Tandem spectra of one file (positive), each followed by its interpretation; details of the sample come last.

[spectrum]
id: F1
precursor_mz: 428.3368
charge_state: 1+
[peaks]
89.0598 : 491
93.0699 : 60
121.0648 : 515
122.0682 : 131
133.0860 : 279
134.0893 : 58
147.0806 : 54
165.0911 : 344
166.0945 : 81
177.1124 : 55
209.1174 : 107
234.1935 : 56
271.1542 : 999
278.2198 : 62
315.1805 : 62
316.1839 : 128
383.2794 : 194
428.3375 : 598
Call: Likely formula C24H42O5 ([M+NH4]+, ion C24H46NO5+). Likely class: Benzene and substituted derivatives. Estimated probability 0.97. tR 631 s.
Peak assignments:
- 93.0699 C7H9+
- 121.0648 C8H9O+
- 147.0806 C10H11O+
- 165.0911 C10H13O2+
- 209.1174 C12H17O3+
- 271.1542 C14H23O5+ (C10H23N lost)
- 383.2794 C22H39O5+ (C2H7N lost)
- 428.3375 C24H46NO5+ (precursor)
Possible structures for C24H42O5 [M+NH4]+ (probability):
- CCOCCOCCOCCOCCOc1ccc(C(C)(C)CC(C)(C)C)cc1 0.30
- other 0.70

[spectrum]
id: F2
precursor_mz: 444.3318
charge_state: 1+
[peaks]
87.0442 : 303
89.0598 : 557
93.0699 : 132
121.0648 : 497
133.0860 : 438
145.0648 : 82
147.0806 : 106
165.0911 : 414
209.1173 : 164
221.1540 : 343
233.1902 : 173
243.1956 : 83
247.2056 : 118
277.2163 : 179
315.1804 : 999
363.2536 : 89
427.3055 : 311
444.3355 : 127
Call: Composition C24H46NO6+; not identified further. Likely class: Benzene and substituted derivatives. Estimated probability 1.00. tR 660 s.
Peak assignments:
- 87.0442 C4H7O2+
- 93.0699 C7H9+
- 121.0648 C8H9O+
- 145.0648 C10H9O+
- 147.0806 C10H11O+
- 165.0911 C10H13O2+
- 209.1173 C12H17O3+
- 221.1540 C14H21O2+
- 233.1902 C16H25O+
- 243.1956 C14H27O3+
- 315.1804 C16H27O6+ (C8H19N lost)
- 363.2536 C22H35O4+ (C2H11NO2 lost)
- 427.3055 C24H43O6+ (NH3 lost)
- 444.3355 C24H46NO6+ (precursor)

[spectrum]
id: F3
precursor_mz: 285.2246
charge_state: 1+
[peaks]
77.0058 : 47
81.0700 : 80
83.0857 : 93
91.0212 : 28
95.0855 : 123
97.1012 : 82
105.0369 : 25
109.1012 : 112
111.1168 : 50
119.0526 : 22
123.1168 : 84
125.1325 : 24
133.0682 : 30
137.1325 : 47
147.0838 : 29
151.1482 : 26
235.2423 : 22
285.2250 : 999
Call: Likely formula C17H32OS ([M+H]+, ion C17H33OS+). Estimated probability 0.91. tR 645 s.
Peak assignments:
- 77.0058 C2H5OS+
- 81.0700 C6H9+
- 83.0857 C6H11+
- 91.0212 C3H7OS+ (C14H26 lost)
- 95.0855 C7H11+ (C10H22OS lost)
- 97.1012 C7H13+ (C10H20OS lost)
- 105.0369 C4H9OS+ (C13H24 lost)
- 109.1012 C8H13+ (C9H20OS lost)
- 111.1168 C8H15+ (C9H18OS lost)
- 119.0526 C5H11OS+ (C12H22 lost)
- 123.1168 C9H15+ (C8H18OS lost)
- 125.1325 C9H17+ (C8H16OS lost)
- 133.0682 C6H13OS+ (C11H20 lost)
- 137.1325 C10H17+ (C7H16OS lost)
- 147.0838 C7H15OS+ (C10H18 lost)
- 151.1482 C11H19+ (C6H14OS lost)
- 235.2423 C17H31+ (H2OS lost)
- 285.2250 C17H33OS+ (precursor)

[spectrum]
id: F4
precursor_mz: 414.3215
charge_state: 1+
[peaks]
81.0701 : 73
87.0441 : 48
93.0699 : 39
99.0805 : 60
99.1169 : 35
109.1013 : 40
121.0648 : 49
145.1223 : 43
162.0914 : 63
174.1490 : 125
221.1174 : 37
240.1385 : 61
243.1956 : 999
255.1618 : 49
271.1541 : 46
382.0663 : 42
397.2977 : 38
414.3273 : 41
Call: Composition C23H44NO5+; not identified further. Estimated probability 0.94. tR 642 s.
Peak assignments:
- 81.0701 C6H9+
- 87.0441 C4H7O2+
- 99.0805 C6H11O+
- 121.0648 C8H9O+
- 145.1223 C8H17O2+
- 162.0914 C10H12NO+
- 174.1490 C9H20NO2+
- 243.1956 C14H27O3+ (C9H17NO2 lost)
- 271.1541 C14H23O5+ (C9H21N lost)

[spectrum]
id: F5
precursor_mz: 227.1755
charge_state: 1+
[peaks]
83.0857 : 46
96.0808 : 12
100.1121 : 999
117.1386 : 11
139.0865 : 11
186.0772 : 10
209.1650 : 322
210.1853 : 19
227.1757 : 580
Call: Composition C12H23N2O2+; not identified further. Estimated probability 1.00. tR 691 s.
Peak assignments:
- 83.0857 C6H11+ (C6H12N2O2 lost)
- 100.1121 C6H14N+ (C6H9NO2 lost)
- 209.1650 C12H21N2O+ (H2O lost)
- 227.1757 C12H23N2O2+ (precursor)

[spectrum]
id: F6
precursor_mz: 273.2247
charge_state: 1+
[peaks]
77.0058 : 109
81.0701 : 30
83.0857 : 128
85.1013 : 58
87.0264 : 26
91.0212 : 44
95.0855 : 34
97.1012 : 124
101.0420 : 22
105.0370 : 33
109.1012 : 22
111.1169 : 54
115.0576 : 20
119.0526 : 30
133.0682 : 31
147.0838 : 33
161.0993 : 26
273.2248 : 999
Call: Likely formula C16H32OS ([M+H]+, ion C16H33OS+). Estimated probability 0.90. tR 647 s.
Peak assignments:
- 77.0058 C2H5OS+ (C14H28 lost)
- 81.0701 C6H9+ (C10H24OS lost)
- 83.0857 C6H11+ (C10H22OS lost)
- 85.1013 C6H13+ (C10H20OS lost)
- 87.0264 C4H7S+ (C12H26O lost)
- 91.0212 C3H7OS+ (C13H26 lost)
- 95.0855 C7H11+ (C9H22OS lost)
- 97.1012 C7H13+ (C9H20OS lost)
- 101.0420 C5H9S+ (C11H24O lost)
- 105.0370 C4H9OS+ (C12H24 lost)
- 109.1012 C8H13+ (C8H20OS lost)
- 111.1169 C8H15+ (C8H18OS lost)
- 115.0576 C6H11S+ (C10H22O lost)
- 119.0526 C5H11OS+ (C11H22 lost)
- 133.0682 C6H13OS+ (C10H20 lost)
- 147.0838 C7H15OS+ (C9H18 lost)
- 161.0993 C8H17OS+ (C8H16 lost)
- 273.2248 C16H33OS+ (precursor)

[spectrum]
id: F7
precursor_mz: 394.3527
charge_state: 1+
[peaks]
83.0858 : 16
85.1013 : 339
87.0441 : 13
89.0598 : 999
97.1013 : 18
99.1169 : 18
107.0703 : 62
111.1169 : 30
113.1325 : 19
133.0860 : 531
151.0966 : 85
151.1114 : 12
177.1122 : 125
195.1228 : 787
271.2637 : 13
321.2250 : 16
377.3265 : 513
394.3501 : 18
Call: Likely formula C21H44O5 ([M+NH4]+, ion C21H48NO5+). Likely class: Organooxygen compounds. Estimated probability 0.95. tR 660 s.
Peak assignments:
- 85.1013 C6H13+
- 107.0703 C4H11O3+
- 151.0966 C6H15O4+
- 195.1228 C8H19O5+ (C13H29N lost)
- 377.3265 C21H45O5+ (NH3 lost)
- 394.3501 C21H48NO5+ (precursor)
Possible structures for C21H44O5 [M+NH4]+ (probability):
- 2-[2-[2-(2-tridecoxyethoxy)ethoxy]ethoxy]ethanol, CCCCCCCCCCCCCOCCOCCOCCOCCO 0.13
- 2-[2-[2-(2-tridecan-7-yloxyethoxy)ethoxy]ethoxy]ethanol, CCCCCCC(CCCCCC)OCCOCCOCCOCCO 0.06
- CCCCCCCCCCCC(C)OCCOCCOCCOCCO (in silico) 0.04
- other 0.77

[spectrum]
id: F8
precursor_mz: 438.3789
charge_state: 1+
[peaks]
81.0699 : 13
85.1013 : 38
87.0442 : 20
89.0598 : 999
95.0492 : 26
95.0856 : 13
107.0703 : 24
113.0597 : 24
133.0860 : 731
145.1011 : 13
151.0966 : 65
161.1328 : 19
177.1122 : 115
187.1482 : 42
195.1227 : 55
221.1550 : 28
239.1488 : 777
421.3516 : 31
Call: Likely formula C23H48O6 ([M+NH4]+, ion C23H52NO6+). Likely class: Organooxygen compounds. Estimated probability 0.95. tR 668 s.
Peak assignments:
- 151.0966 C6H15O4+
- 187.1482 C14H19+
- 195.1227 C8H19O5+
- 239.1488 C10H23O6+ (C13H29N lost)
Possible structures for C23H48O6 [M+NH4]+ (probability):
- 2-[2-[2-[2-(2-tridecoxyethoxy)ethoxy]ethoxy]ethoxy]ethanol, CCCCCCCCCCCCCOCCOCCOCCOCCOCCO 0.22
- CCCCCCCCCCCC(C)OCCOCCOCCOCCOCCO (in silico) 0.05
- other 0.73

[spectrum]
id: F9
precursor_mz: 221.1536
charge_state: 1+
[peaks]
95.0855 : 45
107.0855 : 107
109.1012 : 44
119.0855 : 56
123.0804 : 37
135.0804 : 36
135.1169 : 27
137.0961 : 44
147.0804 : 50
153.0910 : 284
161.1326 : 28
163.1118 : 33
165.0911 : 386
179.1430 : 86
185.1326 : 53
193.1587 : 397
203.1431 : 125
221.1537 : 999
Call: Composition C14H21O2+; not identified further. Estimated probability 1.00. tR 635 s.
Peak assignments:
- 95.0855 C7H11+ (C7H10O2 lost)
- 107.0855 C8H11+ (C6H10O2 lost)
- 109.1012 C8H13+ (C6H8O2 lost)
- 119.0855 C9H11+ (C5H10O2 lost)
- 123.0804 C8H11O+ (C6H10O lost)
- 135.0804 C9H11O+ (C5H10O lost)
- 135.1169 C10H15+ (C4H6O2 lost)
- 137.0961 C9H13O+ (C5H8O lost)
- 147.0804 C10H11O+ (C4H10O lost)
- 153.0910 C9H13O2+ (C5H8 lost)
- 161.1326 C12H17+ (C2H4O2 lost)
- 163.1118 C11H15O+ (C3H6O lost)
- 165.0911 C10H13O2+ (C4H8 lost)
- 179.1430 C12H19O+ (C2H2O lost)
- 185.1326 C14H17+ (2 H2O lost)
- 193.1587 C13H21O+ (CO lost)
- 203.1431 C14H19O+ (H2O lost)
- 221.1537 C14H21O2+ (precursor)

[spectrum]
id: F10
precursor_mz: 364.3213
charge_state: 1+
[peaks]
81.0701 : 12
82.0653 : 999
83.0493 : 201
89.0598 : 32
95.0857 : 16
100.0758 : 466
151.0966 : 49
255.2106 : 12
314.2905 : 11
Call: Composition C23H42NO2+; not identified further. Estimated probability 0.99. tR 694 s.
Peak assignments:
- 82.0653 C5H8N+
- 83.0493 C5H7O+
- 100.0758 C5H10NO+

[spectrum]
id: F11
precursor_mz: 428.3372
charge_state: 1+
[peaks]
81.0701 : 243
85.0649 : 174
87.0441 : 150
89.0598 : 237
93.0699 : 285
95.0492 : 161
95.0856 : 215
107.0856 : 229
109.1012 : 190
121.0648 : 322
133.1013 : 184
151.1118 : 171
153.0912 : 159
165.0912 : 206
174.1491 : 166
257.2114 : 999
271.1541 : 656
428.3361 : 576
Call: Composition C24H46NO5+; not identified further. Estimated probability 0.96. tR 643 s.
Peak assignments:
- 81.0701 C6H9+
- 85.0649 C5H9O+
- 87.0441 C4H7O2+
- 93.0699 C7H9+
- 95.0492 C6H7O+
- 95.0856 C7H11+
- 107.0856 C8H11+
- 109.1012 C8H13+
- 121.0648 C8H9O+
- 133.1013 C10H13+
- 151.1118 C10H15O+
- 153.0912 C9H13O2+
- 165.0912 C10H13O2+
- 174.1491 C9H20NO2+
- 257.2114 C15H29O3+ (C9H17NO2 lost)
- 271.1541 C14H23O5+ (C10H23N lost)
- 428.3361 C24H46NO5+ (precursor)

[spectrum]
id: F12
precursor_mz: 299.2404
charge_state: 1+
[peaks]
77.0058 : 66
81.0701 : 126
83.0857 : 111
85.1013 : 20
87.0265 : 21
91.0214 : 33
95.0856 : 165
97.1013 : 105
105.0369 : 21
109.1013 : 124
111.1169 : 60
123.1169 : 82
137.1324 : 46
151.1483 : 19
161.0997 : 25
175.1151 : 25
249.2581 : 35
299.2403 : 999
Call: Likely formula C18H34OS ([M+H]+, ion C18H35OS+). Estimated probability 0.91. tR 669 s.
Peak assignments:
- 77.0058 C2H5OS+
- 81.0701 C6H9+
- 83.0857 C6H11+
- 85.1013 C6H13+
- 87.0265 C4H7S+
- 91.0214 C3H7OS+
- 95.0856 C7H11+
- 97.1013 C7H13+
- 105.0369 C4H9OS+ (C14H26 lost)
- 109.1013 C8H13+ (C10H22OS lost)
- 111.1169 C8H15+ (C10H20OS lost)
- 123.1169 C9H15+ (C9H20OS lost)
- 137.1324 C10H17+ (C8H18OS lost)
- 151.1483 C11H19+ (C7H16OS lost)
- 161.0997 C8H17OS+ (C10H18 lost)
- 175.1151 C9H19OS+ (C9H16 lost)
- 249.2581 C18H33+ (H2OS lost)
- 299.2403 C18H35OS+ (precursor)

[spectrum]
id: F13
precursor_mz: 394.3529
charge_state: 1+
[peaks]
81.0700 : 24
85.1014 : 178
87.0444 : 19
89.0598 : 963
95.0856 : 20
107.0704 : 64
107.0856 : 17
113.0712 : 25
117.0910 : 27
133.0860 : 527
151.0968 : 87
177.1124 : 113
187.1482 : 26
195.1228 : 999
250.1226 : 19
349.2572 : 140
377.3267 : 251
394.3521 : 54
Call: Likely formula C21H44O5 ([M+NH4]+, ion C21H48NO5+). Likely class: Organooxygen compounds. Estimated probability 0.95. tR 672 s.
Peak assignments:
- 85.1014 C6H13+
- 107.0704 C4H11O3+
- 151.0968 C6H15O4+
- 195.1228 C8H19O5+ (C13H29N lost)
- 377.3267 C21H45O5+ (NH3 lost)
- 394.3521 C21H48NO5+ (precursor)
Possible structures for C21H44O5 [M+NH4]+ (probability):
- 2-[2-[2-(2-tridecoxyethoxy)ethoxy]ethoxy]ethanol, CCCCCCCCCCCCCOCCOCCOCCOCCO 0.13
- 2-[2-[2-(2-tridecan-7-yloxyethoxy)ethoxy]ethoxy]ethanol, CCCCCCC(CCCCCC)OCCOCCOCCOCCO 0.06
- CCCCCCCCCCCC(C)OCCOCCOCCOCCO (in silico) 0.04
- other 0.77

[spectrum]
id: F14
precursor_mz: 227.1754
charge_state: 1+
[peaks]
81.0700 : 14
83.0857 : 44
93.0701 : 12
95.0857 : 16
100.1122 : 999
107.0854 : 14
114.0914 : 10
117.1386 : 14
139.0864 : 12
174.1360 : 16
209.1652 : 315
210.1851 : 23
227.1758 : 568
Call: Composition C12H23N2O2+; not identified further. Estimated probability 1.00. tR 685 s.
Peak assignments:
- 83.0857 C6H11+ (C6H12N2O2 lost)
- 100.1122 C6H14N+ (C6H9NO2 lost)
- 209.1652 C12H21N2O+ (H2O lost)
- 227.1758 C12H23N2O2+ (precursor)

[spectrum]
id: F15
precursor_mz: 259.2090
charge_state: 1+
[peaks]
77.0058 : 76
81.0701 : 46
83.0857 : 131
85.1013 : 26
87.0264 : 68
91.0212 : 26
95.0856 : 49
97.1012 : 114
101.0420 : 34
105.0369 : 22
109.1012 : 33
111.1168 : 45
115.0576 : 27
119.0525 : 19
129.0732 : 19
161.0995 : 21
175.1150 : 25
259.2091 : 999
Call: Likely formula C15H30OS ([M+H]+, ion C15H31OS+). Estimated probability 0.92. tR 640 s.
Peak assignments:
- 77.0058 C2H5OS+ (C13H26 lost)
- 81.0701 C6H9+ (C9H22OS lost)
- 83.0857 C6H11+ (C9H20OS lost)
- 85.1013 C6H13+ (C9H18OS lost)
- 87.0264 C4H7S+ (C11H24O lost)
- 91.0212 C3H7OS+ (C12H24 lost)
- 95.0856 C7H11+ (C8H20OS lost)
- 97.1012 C7H13+ (C8H18OS lost)
- 101.0420 C5H9S+ (C10H22O lost)
- 105.0369 C4H9OS+ (C11H22 lost)
- 109.1012 C8H13+ (C7H18OS lost)
- 111.1168 C8H15+ (C7H16OS lost)
- 115.0576 C6H11S+ (C9H20O lost)
- 119.0525 C5H11OS+ (C10H20 lost)
- 129.0732 C7H13S+ (C8H18O lost)
- 161.0995 C8H17OS+ (C7H14 lost)
- 175.1150 C9H19OS+ (C6H12 lost)
- 259.2091 C15H31OS+ (precursor)

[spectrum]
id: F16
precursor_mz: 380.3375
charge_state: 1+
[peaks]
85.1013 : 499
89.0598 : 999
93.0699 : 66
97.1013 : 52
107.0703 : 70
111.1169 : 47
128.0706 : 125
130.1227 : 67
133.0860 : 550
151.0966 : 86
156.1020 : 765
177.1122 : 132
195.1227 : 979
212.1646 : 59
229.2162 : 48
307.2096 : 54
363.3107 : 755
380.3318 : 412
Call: Composition C20H46NO5+; not identified further. Likely class: Organooxygen compounds. Estimated probability 1.00. tR 642 s.
Peak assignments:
- 85.1013 C6H13+
- 93.0699 C7H9+
- 97.1013 C7H13+
- 107.0703 C4H11O3+
- 111.1169 C8H15+
- 151.0966 C6H15O4+
- 156.1020 C8H14NO2+
- 195.1227 C8H19O5+ (C12H27N lost)
- 363.3107 C20H43O5+ (NH3 lost)

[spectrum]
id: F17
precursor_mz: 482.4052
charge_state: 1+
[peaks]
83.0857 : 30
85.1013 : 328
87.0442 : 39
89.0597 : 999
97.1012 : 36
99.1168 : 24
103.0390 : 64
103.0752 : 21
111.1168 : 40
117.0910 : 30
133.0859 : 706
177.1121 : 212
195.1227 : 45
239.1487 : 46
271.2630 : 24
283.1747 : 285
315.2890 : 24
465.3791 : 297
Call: Likely formula C25H52O7 ([M+NH4]+, ion C25H56NO7+). Likely class: Organooxygen compounds. Estimated probability 0.99. tR 655 s.
Peak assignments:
- 85.1013 C6H13+
- 103.0390 C4H7O3+
- 195.1227 C8H19O5+
- 239.1487 C10H23O6+
- 283.1747 C12H27O7+ (C13H29N lost)
- 465.3791 C25H53O7+ (NH3 lost)
Possible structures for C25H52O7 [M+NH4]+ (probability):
- CCCCCCCCCCCCCOCCOCCOCCOCCOCCOCCO 0.30
- CC(C)CCCCCCCCCCOCCOCCOCCOCCOCCOCCO 0.09
- other 0.61

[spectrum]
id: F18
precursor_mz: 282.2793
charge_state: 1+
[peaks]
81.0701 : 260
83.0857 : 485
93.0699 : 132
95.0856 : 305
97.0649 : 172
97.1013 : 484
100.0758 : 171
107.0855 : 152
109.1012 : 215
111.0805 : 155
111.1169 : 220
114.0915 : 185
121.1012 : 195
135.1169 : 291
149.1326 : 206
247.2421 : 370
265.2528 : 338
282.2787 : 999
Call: Composition C18H36NO+; not identified further. Likely class: Fatty Acyls. Estimated probability 1.00. tR 682 s.
Peak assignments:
- 81.0701 C6H9+
- 83.0857 C6H11+ (C12H25NO lost)
- 93.0699 C7H9+ (C11H27NO lost)
- 95.0856 C7H11+ (C11H25NO lost)
- 97.0649 C6H9O+ (C12H27N lost)
- 97.1013 C7H13+ (C11H23NO lost)
- 100.0758 C5H10NO+ (C13H26 lost)
- 107.0855 C8H11+ (C10H25NO lost)
- 109.1012 C8H13+ (C10H23NO lost)
- 111.0805 C7H11O+ (C11H25N lost)
- 111.1169 C8H15+ (C10H21NO lost)
- 114.0915 C6H12NO+ (C12H24 lost)
- 121.1012 C9H13+ (C9H23NO lost)
- 135.1169 C10H15+ (C8H21NO lost)
- 149.1326 C11H17+ (C7H19NO lost)
- 247.2421 C18H31+ (H2O + NH3 lost)
- 265.2528 C18H33O+ (NH3 lost)
- 282.2787 C18H36NO+ (precursor)

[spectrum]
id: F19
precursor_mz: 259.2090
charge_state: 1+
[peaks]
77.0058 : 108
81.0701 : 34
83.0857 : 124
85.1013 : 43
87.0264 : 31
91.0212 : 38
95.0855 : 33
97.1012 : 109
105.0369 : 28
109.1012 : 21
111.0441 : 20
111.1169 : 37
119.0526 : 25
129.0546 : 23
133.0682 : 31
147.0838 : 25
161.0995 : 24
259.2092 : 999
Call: Likely formula C15H30OS ([M+H]+, ion C15H31OS+). Estimated probability 0.92. tR 634 s.
Peak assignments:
- 77.0058 C2H5OS+ (C13H26 lost)
- 81.0701 C6H9+ (C9H22OS lost)
- 83.0857 C6H11+ (C9H20OS lost)
- 85.1013 C6H13+ (C9H18OS lost)
- 87.0264 C4H7S+ (C11H24O lost)
- 91.0212 C3H7OS+ (C12H24 lost)
- 95.0855 C7H11+ (C8H20OS lost)
- 97.1012 C7H13+ (C8H18OS lost)
- 105.0369 C4H9OS+ (C11H22 lost)
- 109.1012 C8H13+ (C7H18OS lost)
- 111.1169 C8H15+ (C7H16OS lost)
- 119.0526 C5H11OS+ (C10H20 lost)
- 133.0682 C6H13OS+ (C9H18 lost)
- 147.0838 C7H15OS+ (C8H16 lost)
- 161.0995 C8H17OS+ (C7H14 lost)
- 259.2092 C15H31OS+ (precursor)

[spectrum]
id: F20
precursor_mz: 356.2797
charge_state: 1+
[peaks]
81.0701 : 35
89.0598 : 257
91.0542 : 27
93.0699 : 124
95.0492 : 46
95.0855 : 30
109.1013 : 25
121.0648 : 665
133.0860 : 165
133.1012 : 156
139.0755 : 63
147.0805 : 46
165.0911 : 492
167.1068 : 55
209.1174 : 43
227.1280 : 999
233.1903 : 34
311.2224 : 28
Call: Composition C20H38NO4+; not identified further. Likely class: Benzene and substituted derivatives. Estimated probability 1.00. tR 643 s.
Peak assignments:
- 93.0699 C7H9+
- 95.0492 C6H7O+
- 121.0648 C8H9O+
- 133.1012 C10H13+
- 139.0755 C8H11O2+
- 147.0805 C10H11O+
- 165.0911 C10H13O2+ (C10H25NO2 lost)
- 167.1068 C10H15O2+ (C10H23NO2 lost)
- 227.1280 C12H19O4+ (C8H19N lost)

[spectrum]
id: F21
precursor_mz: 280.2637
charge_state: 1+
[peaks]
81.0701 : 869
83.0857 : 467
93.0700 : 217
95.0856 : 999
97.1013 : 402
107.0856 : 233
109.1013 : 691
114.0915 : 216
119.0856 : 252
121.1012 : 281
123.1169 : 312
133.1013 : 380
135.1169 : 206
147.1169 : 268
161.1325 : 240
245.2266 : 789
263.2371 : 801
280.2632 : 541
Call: Composition C18H34NO+; not identified further. Likely class: Fatty Acyls. Estimated probability 0.99. tR 679 s.
Peak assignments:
- 81.0701 C6H9+ (C12H25NO lost)
- 83.0857 C6H11+ (C12H23NO lost)
- 93.0700 C7H9+ (C11H25NO lost)
- 95.0856 C7H11+ (C11H23NO lost)
- 97.1013 C7H13+ (C11H21NO lost)
- 107.0856 C8H11+ (C10H23NO lost)
- 109.1013 C8H13+ (C10H21NO lost)
- 114.0915 C6H12NO+ (C12H22 lost)
- 119.0856 C9H11+ (C9H23NO lost)
- 121.1012 C9H13+ (C9H21NO lost)
- 123.1169 C9H15+ (C9H19NO lost)
- 133.1013 C10H13+ (C8H21NO lost)
- 135.1169 C10H15+ (C8H19NO lost)
- 147.1169 C11H15+ (C7H19NO lost)
- 245.2266 C18H29+ (H2O + NH3 lost)
- 263.2371 C18H31O+ (NH3 lost)
- 280.2632 C18H34NO+ (precursor)

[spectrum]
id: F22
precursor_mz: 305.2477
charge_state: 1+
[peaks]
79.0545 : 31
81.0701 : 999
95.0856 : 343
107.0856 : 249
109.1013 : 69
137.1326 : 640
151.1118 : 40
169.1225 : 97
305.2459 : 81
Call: Likely formula C20H32O2 ([M+H]+, ion C20H33O2+). Likely class: Prenol lipids. Estimated probability 0.87. tR 686 s.
Peak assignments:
- 81.0701 C6H9+
- 95.0856 C7H11+
- 107.0856 C8H11+ (C12H22O2 lost)
- 109.1013 C8H13+ (C12H20O2 lost)
- 137.1326 C10H17+ (C10H16O2 lost)
- 169.1225 C10H17O2+ (C10H16 lost)
- 305.2459 C20H33O2+ (precursor)
Possible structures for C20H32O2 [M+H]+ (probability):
- C=CCC12CCCC1(OC1CC3CCC1(C)C3(C)C)OCC2 0.08
- CC1=CCC(CCOC(=O)CC2CC=C(C)C2(C)C)C1(C)C 0.04
- CC(C)=CC1C(C(=O)OC2CC3CCC2(C)C3(C)C)C1(C)C 0.04
- CC1(C)C2CCC(C2)C1C(=O)OC1CC2CCC1(C)C2(C)C 0.03
- other 0.81

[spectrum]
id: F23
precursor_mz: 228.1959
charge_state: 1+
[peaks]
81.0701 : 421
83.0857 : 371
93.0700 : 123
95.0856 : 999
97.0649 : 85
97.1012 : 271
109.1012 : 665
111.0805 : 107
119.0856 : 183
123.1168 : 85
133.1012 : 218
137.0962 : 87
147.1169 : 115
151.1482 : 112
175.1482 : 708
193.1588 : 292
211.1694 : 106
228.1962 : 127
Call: Composition C13H26NO2+; not identified further. Likely class: Fatty Acyls. Estimated probability 1.00. tR 677 s.
Peak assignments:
- 81.0701 C6H9+ (C7H17NO2 lost)
- 83.0857 C6H11+ (C7H15NO2 lost)
- 93.0700 C7H9+ (C6H17NO2 lost)
- 95.0856 C7H11+ (C6H15NO2 lost)
- 97.0649 C6H9O+ (C7H17NO lost)
- 97.1012 C7H13+ (C6H13NO2 lost)
- 109.1012 C8H13+ (C5H13NO2 lost)
- 111.0805 C7H11O+ (C6H15NO lost)
- 119.0856 C9H11+ (C4H15NO2 lost)
- 123.1168 C9H15+ (C4H11NO2 lost)
- 133.1012 C10H13+ (C3H13NO2 lost)
- 147.1169 C11H15+ (C2H11NO2 lost)
- 151.1482 C11H19+ (C2H7NO2 lost)
- 175.1482 C13H19+ (2 H2O + NH3 lost)
- 193.1588 C13H21O+ (H2O + NH3 lost)
- 211.1694 C13H23O2+ (NH3 lost)
- 228.1962 C13H26NO2+ (precursor)

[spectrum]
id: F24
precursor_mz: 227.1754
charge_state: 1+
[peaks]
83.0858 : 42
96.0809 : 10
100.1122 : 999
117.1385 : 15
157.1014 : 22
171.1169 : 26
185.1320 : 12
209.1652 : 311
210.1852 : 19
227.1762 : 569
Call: Composition C12H23N2O2+; not identified further. Estimated probability 1.00. tR 678 s.
Peak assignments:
- 83.0858 C6H11+ (C6H12N2O2 lost)
- 100.1122 C6H14N+ (C6H9NO2 lost)
- 209.1652 C12H21N2O+ (H2O lost)
- 227.1762 C12H23N2O2+ (precursor)

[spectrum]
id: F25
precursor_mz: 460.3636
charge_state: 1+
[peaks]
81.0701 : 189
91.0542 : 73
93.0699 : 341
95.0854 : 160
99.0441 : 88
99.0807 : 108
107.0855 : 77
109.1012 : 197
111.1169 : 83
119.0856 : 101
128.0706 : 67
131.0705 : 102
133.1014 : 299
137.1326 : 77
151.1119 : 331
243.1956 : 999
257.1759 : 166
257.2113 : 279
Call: Ion formula probably C25H50NO6+. Estimated probability 0.72. tR 694 s.
Peak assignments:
- 81.0701 C6H9+
- 91.0542 C7H7+
- 93.0699 C7H9+
- 95.0854 C7H11+
- 99.0441 C5H7O2+
- 99.0807 C6H11O+
- 107.0855 C8H11+
- 109.1012 C8H13+
- 111.1169 C8H15+
- 119.0856 C9H11+
- 131.0705 C6H11O3+
- 133.1014 C10H13+
- 137.1326 C10H17+
- 151.1119 C10H15O+
- 243.1956 C14H27O3+
- 257.2113 C15H29O3+

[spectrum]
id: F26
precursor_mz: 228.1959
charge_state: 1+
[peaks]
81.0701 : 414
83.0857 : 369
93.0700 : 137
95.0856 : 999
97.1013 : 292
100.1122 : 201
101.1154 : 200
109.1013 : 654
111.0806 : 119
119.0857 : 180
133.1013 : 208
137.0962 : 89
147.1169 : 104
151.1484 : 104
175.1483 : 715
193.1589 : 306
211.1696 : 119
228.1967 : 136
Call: Composition C13H26NO2+; not identified further. Likely class: Fatty Acyls. Estimated probability 1.00. tR 665 s.
Peak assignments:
- 81.0701 C6H9+ (C7H17NO2 lost)
- 83.0857 C6H11+ (C7H15NO2 lost)
- 93.0700 C7H9+ (C6H17NO2 lost)
- 95.0856 C7H11+ (C6H15NO2 lost)
- 97.1013 C7H13+ (C6H13NO2 lost)
- 100.1122 C6H14N+ (C7H12O2 lost)
- 109.1013 C8H13+ (C5H13NO2 lost)
- 111.0806 C7H11O+ (C6H15NO lost)
- 119.0857 C9H11+ (C4H15NO2 lost)
- 133.1013 C10H13+ (C3H13NO2 lost)
- 147.1169 C11H15+ (C2H11NO2 lost)
- 151.1484 C11H19+ (C2H7NO2 lost)
- 175.1483 C13H19+ (2 H2O + NH3 lost)
- 193.1589 C13H21O+ (H2O + NH3 lost)
- 211.1696 C13H23O2+ (NH3 lost)
- 228.1967 C13H26NO2+ (precursor)

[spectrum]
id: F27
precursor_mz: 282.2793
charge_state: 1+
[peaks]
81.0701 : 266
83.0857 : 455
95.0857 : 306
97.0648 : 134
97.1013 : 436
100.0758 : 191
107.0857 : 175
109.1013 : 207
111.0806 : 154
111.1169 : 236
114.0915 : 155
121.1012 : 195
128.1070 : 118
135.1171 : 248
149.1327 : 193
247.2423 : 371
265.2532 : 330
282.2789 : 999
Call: Composition C18H36NO+; not identified further. Likely class: Fatty Acyls. Estimated probability 1.00. tR 688 s.
Peak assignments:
- 81.0701 C6H9+
- 83.0857 C6H11+ (C12H25NO lost)
- 95.0857 C7H11+ (C11H25NO lost)
- 97.0648 C6H9O+ (C12H27N lost)
- 97.1013 C7H13+ (C11H23NO lost)
- 100.0758 C5H10NO+ (C13H26 lost)
- 107.0857 C8H11+ (C10H25NO lost)
- 109.1013 C8H13+ (C10H23NO lost)
- 111.0806 C7H11O+ (C11H25N lost)
- 111.1169 C8H15+ (C10H21NO lost)
- 114.0915 C6H12NO+ (C12H24 lost)
- 121.1012 C9H13+ (C9H23NO lost)
- 128.1070 C7H14NO+ (C11H22 lost)
- 135.1171 C10H15+ (C8H21NO lost)
- 149.1327 C11H17+ (C7H19NO lost)
- 247.2423 C18H31+ (H2O + NH3 lost)
- 265.2532 C18H33O+ (NH3 lost)
- 282.2789 C18H36NO+ (precursor)

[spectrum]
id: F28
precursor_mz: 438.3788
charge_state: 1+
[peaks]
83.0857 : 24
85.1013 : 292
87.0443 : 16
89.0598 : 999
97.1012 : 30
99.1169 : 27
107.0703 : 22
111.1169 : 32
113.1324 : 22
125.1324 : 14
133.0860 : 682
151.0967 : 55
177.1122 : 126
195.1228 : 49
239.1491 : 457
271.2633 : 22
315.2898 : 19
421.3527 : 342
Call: Likely formula C23H48O6 ([M+NH4]+, ion C23H52NO6+). Likely class: Organooxygen compounds. Estimated probability 0.99. tR 660 s.
Peak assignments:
- 85.1013 C6H13+
- 151.0967 C6H15O4+
- 195.1228 C8H19O5+
- 239.1491 C10H23O6+ (C13H29N lost)
- 421.3527 C23H49O6+ (NH3 lost)
Possible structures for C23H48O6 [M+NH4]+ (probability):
- 2-[2-[2-[2-(2-tridecoxyethoxy)ethoxy]ethoxy]ethoxy]ethanol, CCCCCCCCCCCCCOCCOCCOCCOCCOCCO 0.30
- other 0.70

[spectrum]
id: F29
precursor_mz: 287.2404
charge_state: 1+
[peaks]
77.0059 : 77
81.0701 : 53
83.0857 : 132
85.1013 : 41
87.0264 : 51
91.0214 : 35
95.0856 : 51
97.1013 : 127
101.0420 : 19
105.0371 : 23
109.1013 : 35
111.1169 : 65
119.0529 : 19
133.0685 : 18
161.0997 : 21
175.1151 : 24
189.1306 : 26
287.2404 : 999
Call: Likely formula C17H34OS ([M+H]+, ion C17H35OS+). Estimated probability 0.95. tR 666 s.
Peak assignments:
- 77.0059 C2H5OS+
- 81.0701 C6H9+
- 83.0857 C6H11+
- 85.1013 C6H13+
- 87.0264 C4H7S+
- 91.0214 C3H7OS+ (C14H28 lost)
- 95.0856 C7H11+ (C10H24OS lost)
- 97.1013 C7H13+ (C10H22OS lost)
- 101.0420 C5H9S+ (C12H26O lost)
- 105.0371 C4H9OS+ (C13H26 lost)
- 109.1013 C8H13+ (C9H22OS lost)
- 111.1169 C8H15+ (C9H20OS lost)
- 119.0529 C5H11OS+ (C12H24 lost)
- 133.0685 C6H13OS+ (C11H22 lost)
- 161.0997 C8H17OS+ (C9H18 lost)
- 175.1151 C9H19OS+ (C8H16 lost)
- 189.1306 C10H21OS+ (C7H14 lost)
- 287.2404 C17H35OS+ (precursor)

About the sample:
Source given for the study: environmental samples
MS platform: Q Exactive
Study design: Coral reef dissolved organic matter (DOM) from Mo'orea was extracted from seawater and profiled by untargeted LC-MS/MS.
Material: seawater DOM (PPL extract)
Method: Q Exactive LC-MS/MS, PPL extract
Setting: coral reef, Mo'orea
Title: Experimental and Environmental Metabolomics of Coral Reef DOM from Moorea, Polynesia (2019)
